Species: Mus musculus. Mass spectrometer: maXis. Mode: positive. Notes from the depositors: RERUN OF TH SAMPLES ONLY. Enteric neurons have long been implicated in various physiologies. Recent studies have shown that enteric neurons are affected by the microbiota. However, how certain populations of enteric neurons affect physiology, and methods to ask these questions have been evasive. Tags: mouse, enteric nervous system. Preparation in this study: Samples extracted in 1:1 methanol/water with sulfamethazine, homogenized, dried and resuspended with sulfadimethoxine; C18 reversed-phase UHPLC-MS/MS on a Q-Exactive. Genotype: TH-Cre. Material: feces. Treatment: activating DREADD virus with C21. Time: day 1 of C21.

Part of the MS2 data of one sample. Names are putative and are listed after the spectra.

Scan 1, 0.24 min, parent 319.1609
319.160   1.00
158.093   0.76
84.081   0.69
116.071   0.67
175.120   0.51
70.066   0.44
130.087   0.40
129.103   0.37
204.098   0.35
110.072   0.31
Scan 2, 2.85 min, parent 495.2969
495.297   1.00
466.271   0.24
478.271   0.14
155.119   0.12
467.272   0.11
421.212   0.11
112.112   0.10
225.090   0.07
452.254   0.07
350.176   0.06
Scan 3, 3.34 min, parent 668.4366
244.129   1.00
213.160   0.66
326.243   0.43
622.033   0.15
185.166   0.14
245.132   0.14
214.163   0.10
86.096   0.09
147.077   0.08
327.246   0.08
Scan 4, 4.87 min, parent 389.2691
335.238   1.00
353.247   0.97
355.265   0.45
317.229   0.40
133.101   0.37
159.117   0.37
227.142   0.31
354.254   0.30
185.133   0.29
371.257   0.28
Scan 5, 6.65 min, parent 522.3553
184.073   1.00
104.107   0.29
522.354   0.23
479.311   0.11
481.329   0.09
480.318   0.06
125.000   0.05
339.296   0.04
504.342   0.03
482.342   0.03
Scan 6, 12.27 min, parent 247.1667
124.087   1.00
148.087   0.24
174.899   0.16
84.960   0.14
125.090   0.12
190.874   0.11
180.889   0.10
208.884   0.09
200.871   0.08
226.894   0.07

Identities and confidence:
1 (319.1609): Best formula C12H22N4O6 as [M+H]+; not identified further.
Peak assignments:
319.160 C12H23N4O6+ precursor
204.098 C7H14N3O4+ (C5H9NO2 lost)
175.120 C6H15N4O2+ (C6H8O4 lost)
158.093 C6H12N3O2+ (C6H11NO4 lost)
130.087 C6H12NO2+ (C6H11N3O4 lost)
129.103 C6H13N2O+ (C6H10N2O5 lost)
116.071 C5H10NO2+
110.072 C5H8N3+
84.081 C5H10N+
70.066 C4H8N+
2 (495.2969): Ion C28H39N4O4+, likely [M+H]+ of C28H38N4O4; structure open.
Peak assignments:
495.297 C28H39N4O4+ precursor
478.271 C28H36N3O4+ (NH3 lost)
466.271 C27H36N3O4+ (CH3N lost)
452.254 C26H34N3O4+ (C2H5N lost)
421.212 C25H29N2O4+ (C3H10N2 lost)
350.176 C22H24NO3+ (C6H15N3O lost)
225.090 C13H11N3O+•
155.119 C8H15N2O+
112.112 C7H14N+
Ranked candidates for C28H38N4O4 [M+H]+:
14% O=C1CC2NCCCNCCCCN(CCCN1)C(=O)CCc1ccc(O)c(c1)Oc1ccc2cc1 (in silico)
3% O=C1CC2NCCCNCCCCN(CCCN1)C(=O)C(Cc1ccc(O)cc1)c1cc2ccc1O (in silico)
83% something else
3 (668.4366): Ion C32H58N7O8+, likely [M+H]+ of C32H57N7O8; structure open.
Peak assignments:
244.129 C10H18N3O4+
213.160 C11H21N2O2+
185.166 C10H21N2O+
147.077 C5H11N2O3+
86.096 C5H12N+
4 (389.2691): The ion is C24H37O4+. Likely class: Steroids and steroid derivatives.
Peak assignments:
353.247 C24H33O2+ (2 H2O lost)
335.238 C24H31O+ (3 H2O lost)
227.142 C16H19O+ (C8H18O3 lost)
185.133 C14H17+
159.117 C12H15+
133.101 C10H13+
5 (522.3553): Lipid: LPC 18:1 (C26H52NO7P, [M+H]+).
Peak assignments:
522.354 C26H53NO7P+ precursor
481.329 C24H50O7P+ (C2H3N lost)
184.073 C5H15NO4P+
125.000 C2H6O4P+
104.107 C5H14NO+
6 (247.1667): The ion is C12H19N6+.
Peak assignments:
148.087 C8H10N3+ (C4H9N3 lost)
124.087 C6H10N3+ (C6H9N3 lost)
